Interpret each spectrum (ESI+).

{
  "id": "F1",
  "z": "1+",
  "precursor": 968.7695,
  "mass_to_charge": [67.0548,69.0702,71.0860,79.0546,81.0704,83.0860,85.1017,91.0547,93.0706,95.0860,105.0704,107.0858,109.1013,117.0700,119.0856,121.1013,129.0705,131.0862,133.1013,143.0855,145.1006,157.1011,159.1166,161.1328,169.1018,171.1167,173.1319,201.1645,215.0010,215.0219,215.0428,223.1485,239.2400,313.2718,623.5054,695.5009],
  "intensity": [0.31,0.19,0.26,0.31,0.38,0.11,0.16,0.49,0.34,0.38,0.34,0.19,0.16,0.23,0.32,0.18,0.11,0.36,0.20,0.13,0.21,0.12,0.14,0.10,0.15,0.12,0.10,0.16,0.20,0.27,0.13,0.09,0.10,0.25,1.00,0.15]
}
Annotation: The ion is C63H102NO6+. Likely class: Glycerolipids. Confidence 1.00. RT = 13.6 min.
Peaks: 67.0548 = C5H7+; 69.0702 = C5H9+; 71.0860 = C5H11+; 79.0546 = C6H7+; 81.0704 = C6H9+; 83.0860 = C6H11+; 85.1017 = C6H13+; 91.0547 = C7H7+; 93.0706 = C7H9+; 95.0860 = C7H11+; 105.0704 = C8H9+; 107.0858 = C8H11+; 109.1013 = C8H13+; 117.0700 = C9H9+; 119.0856 = C9H11+; 121.1013 = C9H13+; 129.0705 = C10H9+; 131.0862 = C10H11+; 133.1013 = C10H13+; 143.0855 = C11H11+; 157.1011 = C12H13+; 159.1166 = C12H15+; 161.1328 = C12H17+; 169.1018 = C13H13+; 171.1167 = C13H15+; 201.1645 = C15H21+; 215.0428 = C8H9NO6+•; 223.1485 = C17H19+; 623.5054 = C41H67O4+

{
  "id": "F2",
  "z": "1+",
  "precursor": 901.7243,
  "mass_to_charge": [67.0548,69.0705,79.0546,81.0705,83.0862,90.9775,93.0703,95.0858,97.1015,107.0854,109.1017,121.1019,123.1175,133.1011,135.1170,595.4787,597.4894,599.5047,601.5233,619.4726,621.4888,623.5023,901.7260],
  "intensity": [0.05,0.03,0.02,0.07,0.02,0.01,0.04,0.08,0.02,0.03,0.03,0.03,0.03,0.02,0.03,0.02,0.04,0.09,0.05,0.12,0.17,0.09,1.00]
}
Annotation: Ion C57H98NaO6+, likely [M+Na]+ of C57H98O6; structure open. Likely class: Glycerolipids. Confidence 0.93. RT = 13.8 min.
Peaks: 67.0548 = C5H7+; 69.0705 = C5H9+; 79.0546 = C6H7+; 81.0705 = C6H9+; 83.0862 = C6H11+; 93.0703 = C7H9+; 95.0858 = C7H11+; 97.1015 = C7H13+; 107.0854 = C8H11+; 109.1017 = C8H13+; 121.1019 = C9H13+; 123.1175 = C9H15+; 133.1011 = C10H13+; 135.1170 = C10H15+; 601.5233 = C39H69O4+; 623.5023 = C39H68NaO4+; 901.7260 = C57H98NaO6+ (precursor)

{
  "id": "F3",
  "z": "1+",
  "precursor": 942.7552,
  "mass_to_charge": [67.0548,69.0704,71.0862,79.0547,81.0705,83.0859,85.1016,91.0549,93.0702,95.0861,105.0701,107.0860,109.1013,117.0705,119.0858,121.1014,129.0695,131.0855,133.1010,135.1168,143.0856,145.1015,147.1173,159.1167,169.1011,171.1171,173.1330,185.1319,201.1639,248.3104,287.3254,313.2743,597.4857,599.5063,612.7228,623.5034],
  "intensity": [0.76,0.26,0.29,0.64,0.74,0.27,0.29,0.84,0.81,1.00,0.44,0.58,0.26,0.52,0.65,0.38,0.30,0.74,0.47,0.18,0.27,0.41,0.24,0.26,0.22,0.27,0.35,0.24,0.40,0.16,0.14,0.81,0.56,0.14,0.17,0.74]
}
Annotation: Ion C61H100NO6+, likely [M+NH4]+ of C61H96O6; structure open. Likely class: Glycerolipids. Confidence 0.96. RT = 13.4 min.
Peaks: 67.0548 = C5H7+; 69.0704 = C5H9+; 71.0862 = C5H11+; 79.0547 = C6H7+; 81.0705 = C6H9+; 83.0859 = C6H11+; 85.1016 = C6H13+; 91.0549 = C7H7+; 93.0702 = C7H9+; 95.0861 = C7H11+; 105.0701 = C8H9+; 107.0860 = C8H11+; 109.1013 = C8H13+; 117.0705 = C9H9+; 119.0858 = C9H11+; 121.1014 = C9H13+; 129.0695 = C10H9+; 131.0855 = C10H11+; 133.1010 = C10H13+; 135.1168 = C10H15+; 143.0856 = C11H11+; 145.1015 = C11H13+; 147.1173 = C11H15+; 159.1167 = C12H15+; 169.1011 = C13H13+; 171.1171 = C13H15+; 173.1330 = C13H17+; 201.1639 = C15H21+; 313.2743 = C19H37O3+; 599.5063 = C39H67O4+; 623.5034 = C41H67O4+

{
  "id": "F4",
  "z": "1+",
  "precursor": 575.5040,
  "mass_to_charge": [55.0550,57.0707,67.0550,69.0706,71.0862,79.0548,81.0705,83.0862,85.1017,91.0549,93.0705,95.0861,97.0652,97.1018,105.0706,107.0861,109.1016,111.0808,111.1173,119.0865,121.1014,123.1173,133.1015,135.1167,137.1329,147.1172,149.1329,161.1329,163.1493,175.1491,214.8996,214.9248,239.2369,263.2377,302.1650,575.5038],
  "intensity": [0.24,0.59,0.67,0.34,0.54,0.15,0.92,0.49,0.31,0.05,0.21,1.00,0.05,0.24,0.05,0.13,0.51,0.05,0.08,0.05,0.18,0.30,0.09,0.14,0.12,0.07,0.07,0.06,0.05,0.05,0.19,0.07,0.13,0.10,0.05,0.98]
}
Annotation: The ion is C37H67O4+. Likely class: Glycerolipids. Confidence 1.00. RT = 14.1 min.
Peaks: 55.0550 = C4H7+; 57.0707 = C4H9+; 67.0550 = C5H7+; 69.0706 = C5H9+; 71.0862 = C5H11+; 79.0548 = C6H7+; 81.0705 = C6H9+; 83.0862 = C6H11+; 85.1017 = C6H13+; 91.0549 = C7H7+; 93.0705 = C7H9+; 95.0861 = C7H11+; 97.0652 = C6H9O+; 97.1018 = C7H13+; 105.0706 = C8H9+; 107.0861 = C8H11+; 109.1016 = C8H13+; 111.0808 = C7H11O+; 111.1173 = C8H15+; 119.0865 = C9H11+; 121.1014 = C9H13+; 123.1173 = C9H15+; 133.1015 = C10H13+; 135.1167 = C10H15+; 137.1329 = C10H17+; 147.1172 = C11H15+; 149.1329 = C11H17+; 161.1329 = C12H17+; 163.1493 = C12H19+; 175.1491 = C13H19+; 239.2369 = C16H31O+; 263.2377 = C18H31O+; 575.5038 = C37H67O4+ (precursor)

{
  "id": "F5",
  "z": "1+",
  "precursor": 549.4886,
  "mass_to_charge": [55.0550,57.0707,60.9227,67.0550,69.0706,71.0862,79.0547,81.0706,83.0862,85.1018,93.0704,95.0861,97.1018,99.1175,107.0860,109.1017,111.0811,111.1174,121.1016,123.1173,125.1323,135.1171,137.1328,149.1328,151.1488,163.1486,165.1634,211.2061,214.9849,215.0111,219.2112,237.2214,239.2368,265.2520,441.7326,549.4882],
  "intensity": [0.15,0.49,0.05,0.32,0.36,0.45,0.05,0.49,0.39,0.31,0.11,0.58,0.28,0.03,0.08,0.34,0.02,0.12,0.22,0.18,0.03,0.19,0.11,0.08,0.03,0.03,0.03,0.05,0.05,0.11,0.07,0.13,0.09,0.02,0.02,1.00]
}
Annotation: The ion is C35H65O4+. Likely class: Glycerolipids. Confidence 1.00. RT = 13.8 min.
Peaks: 55.0550 = C4H7+; 57.0707 = C4H9+; 67.0550 = C5H7+; 69.0706 = C5H9+; 71.0862 = C5H11+; 79.0547 = C6H7+; 81.0706 = C6H9+; 83.0862 = C6H11+; 85.1018 = C6H13+; 93.0704 = C7H9+; 95.0861 = C7H11+; 97.1018 = C7H13+; 99.1175 = C7H15+; 107.0860 = C8H11+; 109.1017 = C8H13+; 111.0811 = C7H11O+; 111.1174 = C8H15+; 121.1016 = C9H13+; 123.1173 = C9H15+; 125.1323 = C9H17+; 135.1171 = C10H15+; 137.1328 = C10H17+; 149.1328 = C11H17+; 151.1488 = C11H19+; 163.1486 = C12H19+; 165.1634 = C12H21+; 211.2061 = C14H27O+; 219.2112 = C16H27+; 237.2214 = C16H29O+; 239.2368 = C16H31O+; 549.4882 = C35H65O4+ (precursor)

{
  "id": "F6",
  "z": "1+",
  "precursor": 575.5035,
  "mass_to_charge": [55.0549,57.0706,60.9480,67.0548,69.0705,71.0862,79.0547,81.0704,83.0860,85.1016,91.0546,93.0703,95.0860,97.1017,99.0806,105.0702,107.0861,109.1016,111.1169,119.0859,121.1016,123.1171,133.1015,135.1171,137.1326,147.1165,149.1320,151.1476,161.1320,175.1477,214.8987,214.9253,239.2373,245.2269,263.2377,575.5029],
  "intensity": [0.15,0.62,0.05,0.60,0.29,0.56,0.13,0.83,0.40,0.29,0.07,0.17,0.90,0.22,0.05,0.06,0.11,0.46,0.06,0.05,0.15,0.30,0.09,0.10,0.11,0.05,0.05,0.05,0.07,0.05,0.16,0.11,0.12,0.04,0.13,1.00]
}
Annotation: The ion is C37H67O4+. Likely class: Glycerolipids. Confidence 1.00. RT = 13.9 min.
Peaks: 55.0549 = C4H7+; 57.0706 = C4H9+; 67.0548 = C5H7+; 69.0705 = C5H9+; 71.0862 = C5H11+; 79.0547 = C6H7+; 81.0704 = C6H9+; 83.0860 = C6H11+; 85.1016 = C6H13+; 91.0546 = C7H7+; 93.0703 = C7H9+; 95.0860 = C7H11+; 97.1017 = C7H13+; 99.0806 = C6H11O+; 105.0702 = C8H9+; 107.0861 = C8H11+; 109.1016 = C8H13+; 111.1169 = C8H15+; 119.0859 = C9H11+; 121.1016 = C9H13+; 123.1171 = C9H15+; 133.1015 = C10H13+; 135.1171 = C10H15+; 137.1326 = C10H17+; 147.1165 = C11H15+; 149.1320 = C11H17+; 161.1320 = C12H17+; 239.2373 = C16H31O+; 245.2269 = C18H29+; 263.2377 = C18H31O+; 575.5029 = C37H67O4+ (precursor)

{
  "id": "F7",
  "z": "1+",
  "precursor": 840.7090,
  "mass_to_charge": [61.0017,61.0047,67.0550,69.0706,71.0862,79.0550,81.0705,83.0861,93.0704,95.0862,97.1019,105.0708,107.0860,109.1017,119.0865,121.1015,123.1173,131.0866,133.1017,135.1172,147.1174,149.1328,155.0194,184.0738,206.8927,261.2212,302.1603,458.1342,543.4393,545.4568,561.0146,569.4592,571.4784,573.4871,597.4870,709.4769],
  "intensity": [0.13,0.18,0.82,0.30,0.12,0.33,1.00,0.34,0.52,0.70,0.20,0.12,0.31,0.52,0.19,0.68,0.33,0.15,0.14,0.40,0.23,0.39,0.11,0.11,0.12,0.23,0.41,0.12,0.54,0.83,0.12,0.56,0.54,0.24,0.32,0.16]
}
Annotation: The ion is C53H94NO6+. Likely class: Glycerolipids. Confidence 0.99. RT = 13.0 min.
Peaks: 67.0550 = C5H7+; 69.0706 = C5H9+; 71.0862 = C5H11+; 79.0550 = C6H7+; 81.0705 = C6H9+; 83.0861 = C6H11+; 93.0704 = C7H9+; 95.0862 = C7H11+; 97.1019 = C7H13+; 105.0708 = C8H9+; 107.0860 = C8H11+; 109.1017 = C8H13+; 119.0865 = C9H11+; 121.1015 = C9H13+; 123.1173 = C9H15+; 131.0866 = C10H11+; 133.1017 = C10H13+; 135.1172 = C10H15+; 147.1174 = C11H15+; 149.1328 = C11H17+; 184.0738 = C9H12O4+•; 261.2212 = C18H29O+; 302.1603 = C14H24NO6+; 545.4568 = C35H61O4+; 569.4592 = C37H61O4+

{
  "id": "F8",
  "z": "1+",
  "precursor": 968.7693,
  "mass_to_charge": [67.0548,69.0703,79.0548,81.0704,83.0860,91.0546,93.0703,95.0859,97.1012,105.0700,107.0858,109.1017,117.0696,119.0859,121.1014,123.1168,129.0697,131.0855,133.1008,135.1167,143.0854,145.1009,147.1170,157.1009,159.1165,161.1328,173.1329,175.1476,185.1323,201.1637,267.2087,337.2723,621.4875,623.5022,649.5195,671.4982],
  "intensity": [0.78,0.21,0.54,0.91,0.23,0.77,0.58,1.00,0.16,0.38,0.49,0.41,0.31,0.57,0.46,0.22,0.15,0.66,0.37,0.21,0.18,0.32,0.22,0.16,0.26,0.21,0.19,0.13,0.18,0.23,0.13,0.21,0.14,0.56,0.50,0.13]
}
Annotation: Ion C63H102NO6+, likely [M+NH4]+ of C63H98O6; structure open. Likely class: Glycerolipids. Confidence 0.99. RT = 13.2 min.
Peaks: 67.0548 = C5H7+; 69.0703 = C5H9+; 79.0548 = C6H7+; 81.0704 = C6H9+; 83.0860 = C6H11+; 91.0546 = C7H7+; 93.0703 = C7H9+; 95.0859 = C7H11+; 97.1012 = C7H13+; 105.0700 = C8H9+; 107.0858 = C8H11+; 109.1017 = C8H13+; 117.0696 = C9H9+; 119.0859 = C9H11+; 121.1014 = C9H13+; 123.1168 = C9H15+; 129.0697 = C10H9+; 131.0855 = C10H11+; 133.1008 = C10H13+; 135.1167 = C10H15+; 143.0854 = C11H11+; 145.1009 = C11H13+; 147.1170 = C11H15+; 157.1009 = C12H13+; 159.1165 = C12H15+; 161.1328 = C12H17+; 173.1329 = C13H17+; 185.1323 = C14H17+; 201.1637 = C15H21+; 621.4875 = C41H65O4+; 649.5195 = C43H69O4+

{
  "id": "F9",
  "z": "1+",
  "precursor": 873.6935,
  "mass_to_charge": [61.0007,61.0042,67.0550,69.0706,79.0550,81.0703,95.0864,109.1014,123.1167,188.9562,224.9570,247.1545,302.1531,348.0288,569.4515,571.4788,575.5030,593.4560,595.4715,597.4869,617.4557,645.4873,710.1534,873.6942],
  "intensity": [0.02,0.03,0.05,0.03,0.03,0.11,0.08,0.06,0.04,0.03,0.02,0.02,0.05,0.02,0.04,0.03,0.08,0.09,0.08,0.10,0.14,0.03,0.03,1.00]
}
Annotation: Tentative composition C55H94NaO6+. RT = 13.6 min.
Peaks: 67.0550 = C5H7+; 69.0706 = C5H9+; 79.0550 = C6H7+; 81.0703 = C6H9+; 95.0864 = C7H11+; 109.1014 = C8H13+; 123.1167 = C9H15+; 247.1545 = C12H23O5+; 302.1531 = C18H22O4+•; 597.4869 = C37H66NaO4+; 617.4557 = C39H62NaO4+; 645.4873 = C41H66NaO4+; 873.6942 = C55H94NaO6+ (precursor)

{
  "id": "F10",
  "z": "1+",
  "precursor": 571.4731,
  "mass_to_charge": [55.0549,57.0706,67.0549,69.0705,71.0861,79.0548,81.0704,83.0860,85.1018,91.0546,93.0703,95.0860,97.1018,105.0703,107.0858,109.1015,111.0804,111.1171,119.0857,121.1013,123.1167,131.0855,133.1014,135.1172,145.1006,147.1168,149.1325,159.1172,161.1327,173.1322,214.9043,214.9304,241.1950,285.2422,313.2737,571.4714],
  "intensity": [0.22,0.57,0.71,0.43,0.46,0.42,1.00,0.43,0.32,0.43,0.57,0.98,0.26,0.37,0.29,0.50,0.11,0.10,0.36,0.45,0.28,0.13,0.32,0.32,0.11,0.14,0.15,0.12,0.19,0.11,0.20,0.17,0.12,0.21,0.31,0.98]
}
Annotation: The ion is C37H63O4+. Likely class: Glycerolipids. Confidence 0.99. RT = 13.9 min.
Peaks: 55.0549 = C4H7+; 57.0706 = C4H9+; 67.0549 = C5H7+; 69.0705 = C5H9+; 71.0861 = C5H11+; 79.0548 = C6H7+; 81.0704 = C6H9+; 83.0860 = C6H11+; 85.1018 = C6H13+; 91.0546 = C7H7+; 93.0703 = C7H9+; 95.0860 = C7H11+; 97.1018 = C7H13+; 105.0703 = C8H9+; 107.0858 = C8H11+; 109.1015 = C8H13+; 111.0804 = C7H11O+; 111.1171 = C8H15+; 119.0857 = C9H11+; 121.1013 = C9H13+; 123.1167 = C9H15+; 131.0855 = C10H11+; 133.1014 = C10H13+; 135.1172 = C10H15+; 147.1168 = C11H15+; 149.1325 = C11H17+; 159.1172 = C12H15+; 161.1327 = C12H17+; 173.1322 = C13H17+; 241.1950 = C18H25+; 285.2422 = C17H33O3+; 313.2737 = C19H37O3+; 571.4714 = C37H63O4+ (precursor)

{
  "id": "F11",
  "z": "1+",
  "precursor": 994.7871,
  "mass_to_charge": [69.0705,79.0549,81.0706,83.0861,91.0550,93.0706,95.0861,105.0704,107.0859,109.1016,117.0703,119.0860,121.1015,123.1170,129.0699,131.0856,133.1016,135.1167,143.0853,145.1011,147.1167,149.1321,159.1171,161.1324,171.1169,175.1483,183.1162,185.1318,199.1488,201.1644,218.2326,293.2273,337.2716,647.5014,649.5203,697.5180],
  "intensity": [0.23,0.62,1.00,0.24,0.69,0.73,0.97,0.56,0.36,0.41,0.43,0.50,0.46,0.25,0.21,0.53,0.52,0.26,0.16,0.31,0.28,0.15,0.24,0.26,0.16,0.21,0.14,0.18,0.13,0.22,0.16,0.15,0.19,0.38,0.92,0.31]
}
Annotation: Lipid: TG 62:13 (C65H100O6, [M+NH4]+). RT = 13.3 min.
Peaks: 69.0705 = C5H9+; 79.0549 = C6H7+; 81.0706 = C6H9+; 83.0861 = C6H11+; 91.0550 = C7H7+; 93.0706 = C7H9+; 95.0861 = C7H11+; 105.0704 = C8H9+; 107.0859 = C8H11+; 109.1016 = C8H13+; 117.0703 = C9H9+; 119.0860 = C9H11+; 121.1015 = C9H13+; 123.1170 = C9H15+; 129.0699 = C10H9+; 131.0856 = C10H11+; 133.1016 = C10H13+; 135.1167 = C10H15+; 143.0853 = C11H11+; 145.1011 = C11H13+; 147.1167 = C11H15+; 149.1321 = C11H17+; 159.1171 = C12H15+; 161.1324 = C12H17+; 171.1169 = C13H15+; 175.1483 = C13H19+; 199.1488 = C15H19+; 201.1644 = C15H21+; 293.2273 = C22H29+; 649.5203 = C43H69O4+

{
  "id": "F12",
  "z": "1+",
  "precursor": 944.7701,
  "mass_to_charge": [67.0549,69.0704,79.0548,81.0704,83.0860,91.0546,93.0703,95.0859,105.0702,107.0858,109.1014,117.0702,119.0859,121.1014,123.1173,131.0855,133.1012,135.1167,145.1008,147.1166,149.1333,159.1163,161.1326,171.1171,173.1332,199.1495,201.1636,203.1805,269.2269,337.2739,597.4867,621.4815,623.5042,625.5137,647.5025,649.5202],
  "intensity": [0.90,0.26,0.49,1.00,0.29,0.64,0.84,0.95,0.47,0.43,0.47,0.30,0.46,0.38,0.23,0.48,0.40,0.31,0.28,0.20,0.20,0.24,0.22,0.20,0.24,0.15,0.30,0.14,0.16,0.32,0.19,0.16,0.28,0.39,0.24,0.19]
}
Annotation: The ion is C61H102NO6+. Likely class: Glycerolipids. Confidence 1.00. RT = 13.4 min.
Peaks: 67.0549 = C5H7+; 69.0704 = C5H9+; 79.0548 = C6H7+; 81.0704 = C6H9+; 83.0860 = C6H11+; 91.0546 = C7H7+; 93.0703 = C7H9+; 95.0859 = C7H11+; 105.0702 = C8H9+; 107.0858 = C8H11+; 109.1014 = C8H13+; 117.0702 = C9H9+; 119.0859 = C9H11+; 121.1014 = C9H13+; 123.1173 = C9H15+; 131.0855 = C10H11+; 133.1012 = C10H13+; 135.1167 = C10H15+; 145.1008 = C11H13+; 147.1166 = C11H15+; 149.1333 = C11H17+; 161.1326 = C12H17+; 171.1171 = C13H15+; 173.1332 = C13H17+; 199.1495 = C15H19+; 201.1636 = C15H21+; 203.1805 = C15H23+; 269.2269 = C20H29+; 337.2739 = C21H37O3+; 623.5042 = C41H67O4+; 649.5202 = C43H69O4+

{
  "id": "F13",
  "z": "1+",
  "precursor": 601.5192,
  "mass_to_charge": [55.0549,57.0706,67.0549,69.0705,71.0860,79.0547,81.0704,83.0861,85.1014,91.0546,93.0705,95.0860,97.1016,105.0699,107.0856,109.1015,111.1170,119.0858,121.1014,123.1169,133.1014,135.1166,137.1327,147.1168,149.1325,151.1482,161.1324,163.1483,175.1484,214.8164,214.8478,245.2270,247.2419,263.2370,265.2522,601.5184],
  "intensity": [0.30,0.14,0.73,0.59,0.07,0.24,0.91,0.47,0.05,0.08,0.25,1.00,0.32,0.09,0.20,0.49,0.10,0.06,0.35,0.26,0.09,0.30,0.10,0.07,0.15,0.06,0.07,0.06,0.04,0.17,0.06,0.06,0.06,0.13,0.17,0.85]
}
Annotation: The ion is C39H69O4+. Likely class: Glycerolipids. Confidence 0.99. RT = 14.0 min.
Peaks: 55.0549 = C4H7+; 57.0706 = C4H9+; 67.0549 = C5H7+; 69.0705 = C5H9+; 71.0860 = C5H11+; 79.0547 = C6H7+; 81.0704 = C6H9+; 83.0861 = C6H11+; 85.1014 = C6H13+; 91.0546 = C7H7+; 93.0705 = C7H9+; 95.0860 = C7H11+; 97.1016 = C7H13+; 105.0699 = C8H9+; 107.0856 = C8H11+; 109.1015 = C8H13+; 111.1170 = C8H15+; 119.0858 = C9H11+; 121.1014 = C9H13+; 123.1169 = C9H15+; 133.1014 = C10H13+; 135.1166 = C10H15+; 137.1327 = C10H17+; 147.1168 = C11H15+; 149.1325 = C11H17+; 151.1482 = C11H19+; 161.1324 = C12H17+; 163.1483 = C12H19+; 175.1484 = C13H19+; 245.2270 = C18H29+; 247.2419 = C18H31+; 263.2370 = C18H31O+; 601.5184 = C39H69O4+ (precursor)

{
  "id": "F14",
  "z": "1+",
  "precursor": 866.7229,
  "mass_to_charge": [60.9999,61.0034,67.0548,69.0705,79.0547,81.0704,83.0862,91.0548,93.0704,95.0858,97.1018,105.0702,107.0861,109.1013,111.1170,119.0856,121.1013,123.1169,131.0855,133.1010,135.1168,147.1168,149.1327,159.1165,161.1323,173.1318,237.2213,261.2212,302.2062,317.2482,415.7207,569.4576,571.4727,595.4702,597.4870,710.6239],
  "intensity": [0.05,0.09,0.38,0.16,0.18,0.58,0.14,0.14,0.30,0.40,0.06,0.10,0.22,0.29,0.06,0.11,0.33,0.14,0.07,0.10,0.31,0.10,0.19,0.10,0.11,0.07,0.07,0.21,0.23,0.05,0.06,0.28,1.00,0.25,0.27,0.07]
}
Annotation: triacylglycerol; TG 52:7; C55H92O6; [M+NH4]+. RT = 13.1 min.
Peaks: 67.0548 = C5H7+; 69.0705 = C5H9+; 79.0547 = C6H7+; 81.0704 = C6H9+; 83.0862 = C6H11+; 91.0548 = C7H7+; 93.0704 = C7H9+; 95.0858 = C7H11+; 97.1018 = C7H13+; 105.0702 = C8H9+; 107.0861 = C8H11+; 109.1013 = C8H13+; 111.1170 = C8H15+; 119.0856 = C9H11+; 121.1013 = C9H13+; 123.1169 = C9H15+; 131.0855 = C10H11+; 133.1010 = C10H13+; 135.1168 = C10H15+; 147.1168 = C11H15+; 149.1327 = C11H17+; 159.1165 = C12H15+; 161.1323 = C12H17+; 237.2213 = C16H29O+; 261.2212 = C18H29O+; 317.2482 = C21H33O2+; 569.4576 = C37H61O4+; 571.4727 = C37H63O4+

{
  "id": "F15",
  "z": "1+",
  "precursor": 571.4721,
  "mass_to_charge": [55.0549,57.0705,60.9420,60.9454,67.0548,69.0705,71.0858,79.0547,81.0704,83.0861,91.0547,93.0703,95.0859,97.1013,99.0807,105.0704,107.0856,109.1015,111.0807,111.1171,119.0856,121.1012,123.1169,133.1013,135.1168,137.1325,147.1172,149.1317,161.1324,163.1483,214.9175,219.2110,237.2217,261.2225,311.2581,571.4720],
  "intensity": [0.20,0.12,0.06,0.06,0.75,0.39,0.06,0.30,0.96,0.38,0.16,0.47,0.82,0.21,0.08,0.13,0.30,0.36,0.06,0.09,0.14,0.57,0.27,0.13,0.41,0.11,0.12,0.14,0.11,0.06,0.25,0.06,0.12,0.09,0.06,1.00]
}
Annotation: The ion is C37H63O4+. Confidence 0.93. RT = 13.1 min.
Peaks: 55.0549 = C4H7+; 57.0705 = C4H9+; 67.0548 = C5H7+; 69.0705 = C5H9+; 71.0858 = C5H11+; 79.0547 = C6H7+; 81.0704 = C6H9+; 83.0861 = C6H11+; 91.0547 = C7H7+; 93.0703 = C7H9+; 95.0859 = C7H11+; 97.1013 = C7H13+; 99.0807 = C6H11O+; 105.0704 = C8H9+; 107.0856 = C8H11+; 109.1015 = C8H13+; 111.0807 = C7H11O+; 111.1171 = C8H15+; 119.0856 = C9H11+; 121.1012 = C9H13+; 123.1169 = C9H15+; 133.1013 = C10H13+; 135.1168 = C10H15+; 137.1325 = C10H17+; 147.1172 = C11H15+; 161.1324 = C12H17+; 163.1483 = C12H19+; 219.2110 = C16H27+; 237.2217 = C16H29O+; 261.2225 = C18H29O+; 311.2581 = C19H35O3+; 571.4720 = C37H63O4+ (precursor)

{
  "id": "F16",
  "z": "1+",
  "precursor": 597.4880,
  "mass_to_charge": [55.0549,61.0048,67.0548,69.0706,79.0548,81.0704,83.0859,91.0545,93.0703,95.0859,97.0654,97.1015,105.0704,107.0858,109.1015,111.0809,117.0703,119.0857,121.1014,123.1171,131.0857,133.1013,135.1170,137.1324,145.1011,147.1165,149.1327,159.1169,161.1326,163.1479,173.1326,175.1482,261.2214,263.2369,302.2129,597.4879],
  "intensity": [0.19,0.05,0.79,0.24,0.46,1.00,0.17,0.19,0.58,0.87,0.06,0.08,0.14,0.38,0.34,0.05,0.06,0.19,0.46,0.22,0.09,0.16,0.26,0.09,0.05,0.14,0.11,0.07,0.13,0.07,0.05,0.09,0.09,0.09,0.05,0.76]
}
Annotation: The ion is C39H65O4+. Likely class: Glycerolipids. Confidence 1.00. RT = 13.0 min.
Peaks: 55.0549 = C4H7+; 67.0548 = C5H7+; 69.0706 = C5H9+; 79.0548 = C6H7+; 81.0704 = C6H9+; 83.0859 = C6H11+; 91.0545 = C7H7+; 93.0703 = C7H9+; 95.0859 = C7H11+; 97.0654 = C6H9O+; 97.1015 = C7H13+; 105.0704 = C8H9+; 107.0858 = C8H11+; 109.1015 = C8H13+; 111.0809 = C7H11O+; 117.0703 = C9H9+; 119.0857 = C9H11+; 121.1014 = C9H13+; 123.1171 = C9H15+; 131.0857 = C10H11+; 133.1013 = C10H13+; 135.1170 = C10H15+; 137.1324 = C10H17+; 145.1011 = C11H13+; 147.1165 = C11H15+; 149.1327 = C11H17+; 159.1169 = C12H15+; 161.1326 = C12H17+; 163.1479 = C12H19+; 173.1326 = C13H17+; 175.1482 = C13H19+; 261.2214 = C18H29O+; 263.2369 = C18H31O+; 597.4879 = C39H65O4+ (precursor)

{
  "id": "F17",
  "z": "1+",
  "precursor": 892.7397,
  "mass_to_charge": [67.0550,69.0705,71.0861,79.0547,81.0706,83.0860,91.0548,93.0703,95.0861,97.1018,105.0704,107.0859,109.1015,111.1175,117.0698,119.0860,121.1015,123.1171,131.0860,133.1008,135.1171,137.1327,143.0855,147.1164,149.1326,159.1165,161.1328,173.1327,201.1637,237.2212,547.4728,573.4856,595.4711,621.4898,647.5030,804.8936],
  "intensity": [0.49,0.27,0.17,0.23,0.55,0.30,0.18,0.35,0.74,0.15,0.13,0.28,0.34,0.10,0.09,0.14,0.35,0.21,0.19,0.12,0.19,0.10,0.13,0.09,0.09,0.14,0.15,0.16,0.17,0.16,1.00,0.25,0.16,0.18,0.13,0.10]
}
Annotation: Lipid: TG 54:8 (C57H94O6, [M+NH4]+). RT = 13.4 min.
Peaks: 67.0550 = C5H7+; 69.0705 = C5H9+; 71.0861 = C5H11+; 79.0547 = C6H7+; 81.0706 = C6H9+; 83.0860 = C6H11+; 91.0548 = C7H7+; 93.0703 = C7H9+; 95.0861 = C7H11+; 97.1018 = C7H13+; 105.0704 = C8H9+; 107.0859 = C8H11+; 109.1015 = C8H13+; 111.1175 = C8H15+; 117.0698 = C9H9+; 119.0860 = C9H11+; 121.1015 = C9H13+; 123.1171 = C9H15+; 131.0860 = C10H11+; 133.1008 = C10H13+; 135.1171 = C10H15+; 137.1327 = C10H17+; 143.0855 = C11H11+; 147.1164 = C11H15+; 149.1326 = C11H17+; 159.1165 = C12H15+; 161.1328 = C12H17+; 173.1327 = C13H17+; 201.1637 = C15H21+; 237.2212 = C16H29O+; 547.4728 = C35H63O4+; 621.4898 = C41H65O4+; 647.5030 = C43H67O4+

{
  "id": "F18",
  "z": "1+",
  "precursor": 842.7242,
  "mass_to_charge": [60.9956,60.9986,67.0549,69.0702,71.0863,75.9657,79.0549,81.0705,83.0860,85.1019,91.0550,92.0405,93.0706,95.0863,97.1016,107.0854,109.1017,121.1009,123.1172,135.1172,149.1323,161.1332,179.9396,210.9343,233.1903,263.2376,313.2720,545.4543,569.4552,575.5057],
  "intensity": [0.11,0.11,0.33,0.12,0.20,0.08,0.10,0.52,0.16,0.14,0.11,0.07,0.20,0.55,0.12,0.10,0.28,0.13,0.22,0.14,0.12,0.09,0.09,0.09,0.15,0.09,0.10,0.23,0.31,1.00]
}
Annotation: [M+NH4]+ of TG 50:5, C53H92O6 (rule-based lipid annotation). RT = 13.6 min.
Peaks: 67.0549 = C5H7+; 69.0702 = C5H9+; 71.0863 = C5H11+; 79.0549 = C6H7+; 81.0705 = C6H9+; 83.0860 = C6H11+; 85.1019 = C6H13+; 91.0550 = C7H7+; 93.0706 = C7H9+; 95.0863 = C7H11+; 97.1016 = C7H13+; 107.0854 = C8H11+; 109.1017 = C8H13+; 121.1009 = C9H13+; 123.1172 = C9H15+; 135.1172 = C10H15+; 149.1323 = C11H17+; 161.1332 = C12H17+; 233.1903 = C16H25O+; 263.2376 = C18H31O+; 575.5057 = C37H67O4+

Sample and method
Source: Mus musculus
Mass spectrometer: Thermo Q Exactive HF-X Orbitrap
Preparation in this study: Flash-frozen liver crushed, extracted with water/methanol/MTBE with EquiSplash internal standard, reconstituted in IPA; RP C18 BEH LC, positive/negative switching, top 5 DDA on Q Exactive.
Method: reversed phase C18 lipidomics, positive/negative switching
Material: liver
Strain: C57BL/6J
Extract: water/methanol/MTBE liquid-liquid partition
Genotype: wild type
Project: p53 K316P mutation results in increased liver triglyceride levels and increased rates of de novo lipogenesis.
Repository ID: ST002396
